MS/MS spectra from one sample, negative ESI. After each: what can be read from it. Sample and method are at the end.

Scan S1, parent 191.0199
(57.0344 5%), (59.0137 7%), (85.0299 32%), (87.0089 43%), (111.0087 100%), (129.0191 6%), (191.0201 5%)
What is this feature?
C6H8O7, seen as [M-H]-. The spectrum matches Citric acid, O=C(O)CC(O)(CC(=O)O)C(=O)O (MSI level 2). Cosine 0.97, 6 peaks. Observed at 14.6 min. Energy setting: 40.
Annotated peaks: 57.0344 C3H5O-; 85.0299 C4H5O2-; 87.0089 C3H3O3-; 111.0087 C5H3O3- (CH4O4 lost); 129.0191 C5H5O4- (CH2O3 lost); 191.0201 precursor

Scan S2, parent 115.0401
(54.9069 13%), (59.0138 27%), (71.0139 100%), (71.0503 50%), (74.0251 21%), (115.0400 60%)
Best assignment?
Ion C5H7O3-, likely [M-H]- of C5H8O3; structure open. Observed at 14.6 min. Energy setting: 40.
Ranked candidates for C5H8O3 [M-H]-: 0.22 5-oxopentanoate, O=CCCCC(=O)O; 0.78 other
Annotated peaks: 59.0138 C2H3O2- (C3H4O lost); 71.0139 C3H3O2- (C2H4O lost); 71.0503 C4H7O- (CO2 lost); 115.0400 precursor

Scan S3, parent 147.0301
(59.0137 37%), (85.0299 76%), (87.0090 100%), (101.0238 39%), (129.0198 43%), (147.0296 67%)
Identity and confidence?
The ion is C5H7O5-. Observed at 14.6 min. Energy setting: 40.
Annotated peaks: 59.0137 C2H3O2- (C3H4O3 lost); 85.0299 C4H5O2- (CH2O3 lost); 87.0090 C3H3O3- (C2H4O2 lost); 101.0238 C4H5O3- (CH2O2 lost); 129.0198 C5H5O4- (H2O lost); 147.0296 precursor

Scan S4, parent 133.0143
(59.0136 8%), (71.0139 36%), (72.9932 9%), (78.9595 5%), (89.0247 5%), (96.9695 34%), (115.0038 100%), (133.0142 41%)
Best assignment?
The ion is C4H5O5-. Observed at 14.6 min. Energy setting: 40.
Annotated peaks: 59.0136 C2H3O2- (C2H2O3 lost); 71.0139 C3H3O2- (CH2O3 lost); 72.9932 C2HO3- (C2H4O2 lost); 89.0247 C3H5O3- (CO2 lost); 115.0038 C4H3O4- (H2O lost); 133.0142 precursor

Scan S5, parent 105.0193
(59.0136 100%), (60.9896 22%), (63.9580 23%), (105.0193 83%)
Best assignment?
The ion is C3H5O4-. Observed at 14.6 min. Energy setting: 40.
Annotated peaks: 59.0136 C2H3O2- (CH2O2 lost); 105.0193 precursor

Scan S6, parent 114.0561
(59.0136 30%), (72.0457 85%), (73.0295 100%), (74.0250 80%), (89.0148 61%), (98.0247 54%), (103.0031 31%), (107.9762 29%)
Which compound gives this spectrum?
Ion C5H8NO2-, likely [M-H]- of C5H9NO2; structure open. Observed at 14.7 min. Energy setting: 40.
Ranked candidates for C5H9NO2 [M-H]-: 0.06 N-Methyldiacetamide, CC(=O)N(C)C(C)=O; 0.06 2-(prop-1-en-2-ylamino)acetic acid, C=C(C)NCC(=O)O; 0.03 N-hydroxy-N-prop-1-en-2-ylacetamide, C=C(C)N(O)C(C)=O; 0.03 N-(2-oxopropyl)acetamide, CC(=O)CNC(C)=O; 0.82 other
Annotated peaks: 59.0136 C2H3O2- (C3H5N lost); 72.0457 C3H6NO- (C2H2O lost); 73.0295 C3H5O2- (C2H3N lost); 74.0250 C2H4NO2- (C3H4 lost); 98.0247 C4H4NO2- (CH4 lost)

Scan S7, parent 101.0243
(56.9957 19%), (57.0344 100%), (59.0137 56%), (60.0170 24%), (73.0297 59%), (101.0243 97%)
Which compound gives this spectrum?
The ion is C4H5O3-. Observed at 14.7 min. Energy setting: 40.
Annotated peaks: 57.0344 C3H5O- (CO2 lost); 59.0137 C2H3O2- (C2H2O lost); 73.0297 C3H5O2- (CO lost); 101.0243 precursor

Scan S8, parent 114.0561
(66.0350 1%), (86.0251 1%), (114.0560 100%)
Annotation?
Proline, O=C(O)C1CCCN1 or a close isomer (C5H9NO2, [M-H]-). Observed at 14.7 min. Energy setting: 40.
Ranked candidates for C5H9NO2 [M-H]-: 0.48 Proline, O=C(O)C1CCCN1; 0.52 other
Annotated peaks: 66.0350 C4H4N- (CH4O2 lost); 86.0251 C3H4NO2- (C2H4 lost); 114.0560 precursor

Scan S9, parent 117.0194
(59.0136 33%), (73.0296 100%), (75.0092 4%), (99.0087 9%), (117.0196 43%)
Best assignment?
The ion is C4H5O4-. Observed at 14.7 min. Energy setting: 40.
Annotated peaks: 59.0136 C2H3O2- (C2H2O2 lost); 73.0296 C3H5O2- (CO2 lost); 75.0092 C2H3O3- (C2H2O lost); 99.0087 C4H3O3- (H2O lost); 117.0196 precursor

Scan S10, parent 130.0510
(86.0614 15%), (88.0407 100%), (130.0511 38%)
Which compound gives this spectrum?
Ion C5H8NO3-, likely [M-H]- of C5H9NO3; structure open. Likely class: Carboxylic acids and derivatives. Observed at 14.7 min. Energy setting: 40.
Ranked candidates for C5H9NO3 [M-H]-: 0.25 N-acetylalanine, CC(=O)NC(C)C(=O)O; 0.75 other
Annotated peaks: 86.0614 C4H8NO- (CO2 lost); 88.0407 C3H6NO2- (C2H2O lost); 130.0511 precursor

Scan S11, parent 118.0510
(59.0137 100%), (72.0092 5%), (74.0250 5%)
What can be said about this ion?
Ion C4H8NO3-, likely [M-H]- of C4H9NO3; structure open. Likely class: Carboxylic acids and derivatives. Observed at 14.8 min. Energy setting: 40.
Ranked candidates for C4H9NO3 [M-H]-: 0.44 threonine, CC(O)C(N)C(=O)O; 0.09 N-hydroxy-N-(2-hydroxyethyl)acetamide, CC(=O)N(O)CCO; 0.08 .gamma.-Amino-.beta.-hydroxybutyric acid, NCC(O)CC(=O)O; 0.08 N-ethoxy-N-hydroxyacetamide, CCON(O)C(C)=O; 0.05 N-hydroxy-N-(1-hydroxyethyl)acetamide, CC(=O)N(O)C(C)O; 0.26 other
Annotated peaks: 59.0137 C2H3O2- (C2H5NO lost); 72.0092 C2H2NO2- (C2H6O lost); 74.0250 C2H4NO2- (C2H4O lost)

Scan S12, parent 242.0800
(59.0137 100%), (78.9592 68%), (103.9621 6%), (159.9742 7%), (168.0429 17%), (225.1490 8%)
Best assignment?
The ion is C7H17NO6P-. Observed at 14.8 min. Energy setting: 40.
Annotated peaks: 59.0137 C2H3O2-; 78.9592 O3P-; 168.0429 C4H11NO4P- (C3H6O2 lost)

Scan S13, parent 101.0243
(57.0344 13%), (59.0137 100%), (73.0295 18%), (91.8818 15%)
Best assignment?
The ion is C4H5O3-. Observed at 14.8 min. Energy setting: 40.
Annotated peaks: 57.0344 C3H5O- (CO2 lost); 59.0137 C2H3O2- (C2H2O lost); 73.0295 C3H5O2- (CO lost)

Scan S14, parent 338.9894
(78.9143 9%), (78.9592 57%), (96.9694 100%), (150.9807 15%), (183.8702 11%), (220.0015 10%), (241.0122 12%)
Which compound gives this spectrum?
Ion C6H13O12P2-, likely [M-H]- of C6H14O12P2; structure open. Observed at 14.8 min. Energy setting: 40.
Ranked candidates for C6H14O12P2 [M-H]-: 0.30 Fosfructose, O=P(O)(O)OCC1OC(O)(COP(=O)(O)O)C(O)C1O; 0.14 1,6-di-O-phosphono-fructose, O=C(COP(=O)(O)O)C(O)C(O)C(O)COP(=O)(O)O; 0.13 Fructose 2,6-bisphosphate, O=P(O)(O)OCC1OC(CO)(OP(=O)(O)O)C(O)C1O; 0.43 other
Annotated peaks: 78.9592 O3P-; 96.9694 H2O4P-; 150.9807 C3H4O5P-; 241.0122 C6H10O8P- (H3PO4 lost)

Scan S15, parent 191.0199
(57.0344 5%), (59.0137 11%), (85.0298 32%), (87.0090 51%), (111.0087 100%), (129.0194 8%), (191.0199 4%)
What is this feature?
Level 2: Citric acid | C6H8O7 | [M-H]- | O=C(O)CC(O)(CC(=O)O)C(=O)O Stereochemistry is not determined. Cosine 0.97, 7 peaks. Observed at 14.8 min. Energy setting: 40.
Annotated peaks: 57.0344 C3H5O-; 59.0137 C2H3O2- acetate or sugar cross-ring ion; 85.0298 C4H5O2-; 87.0090 C3H3O3-; 111.0087 C5H3O3- (CH4O4 lost); 129.0194 C5H5O4- (CH2O3 lost); 191.0199 precursor

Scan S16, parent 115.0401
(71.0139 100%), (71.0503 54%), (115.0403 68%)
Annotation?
Ion C5H7O3-, likely [M-H]- of C5H8O3; structure open. Observed at 14.8 min. Energy setting: 40.
Ranked candidates for C5H8O3 [M-H]-: 0.04 3-ethenoxypropanoic acid, C=COCCC(=O)O; 0.04 3-hydroxycyclobutane-1-carboxylic acid, O=C(O)C1CC(O)C1; 0.04 4-methyloxetane-2-carboxylic acid, CC1CC(C(=O)O)O1; 0.03 3-hydroxy-2-methylidenebutanoic acid, C=C(C(=O)O)C(C)O; 0.85 other
Annotated peaks: 71.0139 C3H3O2- (C2H4O lost); 71.0503 C4H7O- (CO2 lost); 115.0403 precursor

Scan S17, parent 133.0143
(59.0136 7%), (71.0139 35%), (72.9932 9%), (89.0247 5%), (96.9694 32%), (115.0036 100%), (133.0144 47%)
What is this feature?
The ion is C4H5O5-. Observed at 14.8 min. Energy setting: 40.
Annotated peaks: 59.0136 C2H3O2- (C2H2O3 lost); 71.0139 C3H3O2- (CH2O3 lost); 72.9932 C2HO3- (C2H4O2 lost); 89.0247 C3H5O3- (CO2 lost); 115.0036 C4H3O4- (H2O lost); 133.0144 precursor

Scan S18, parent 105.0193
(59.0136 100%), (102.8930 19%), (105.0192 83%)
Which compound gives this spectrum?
The ion is C3H5O4-. Observed at 14.8 min. Energy setting: 40.
Annotated peaks: 59.0136 C2H3O2- (CH2O2 lost); 105.0192 precursor

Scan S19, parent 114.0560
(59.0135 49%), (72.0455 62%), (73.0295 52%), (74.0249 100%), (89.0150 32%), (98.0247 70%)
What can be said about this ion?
Ion C5H8NO2-, likely [M-H]- of C5H9NO2; structure open. Observed at 14.9 min. Energy setting: 40.
Ranked candidates for C5H9NO2 [M-H]-: 0.07 N-Methyldiacetamide, CC(=O)N(C)C(C)=O; 0.07 2-(prop-1-en-2-ylamino)acetic acid, C=C(C)NCC(=O)O; 0.03 N-hydroxy-N-prop-1-en-2-ylacetamide, C=C(C)N(O)C(C)=O; 0.03 N-(2-oxopropyl)acetamide, CC(=O)CNC(C)=O; 0.80 other
Annotated peaks: 59.0135 C2H3O2- (C3H5N lost); 72.0455 C3H6NO- (C2H2O lost); 73.0295 C3H5O2- (C2H3N lost); 74.0249 C2H4NO2- (C3H4 lost); 98.0247 C4H4NO2- (CH4 lost)

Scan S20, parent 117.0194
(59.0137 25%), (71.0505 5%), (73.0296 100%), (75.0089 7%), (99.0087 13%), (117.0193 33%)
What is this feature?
The ion is C4H5O4-. Observed at 14.9 min. Energy setting: 40.
Annotated peaks: 59.0137 C2H3O2- (C2H2O2 lost); 73.0296 C3H5O2- (CO2 lost); 75.0089 C2H3O3- (C2H2O lost); 99.0087 C4H3O3- (H2O lost); 117.0193 precursor

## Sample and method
Species: Homo sapiens
MS platform: Thermo Q Exactive Plus Orbitrap
Preparation in this study: CD163 magnetic bead isolation of myeloid cells, dried, reconstituted in 50% acetonitrile; HILIC XBridge Amide column, Q Exactive Plus, positive/negative polarity switching, m/z 70-850.
Sample: clinical group: glioblastoma; material: tumor-infiltrating myeloid cells; chromatography: HILIC; Water''s Xbridge amide (100 x 3mm, 3.5 um); treatment: Tumor
Data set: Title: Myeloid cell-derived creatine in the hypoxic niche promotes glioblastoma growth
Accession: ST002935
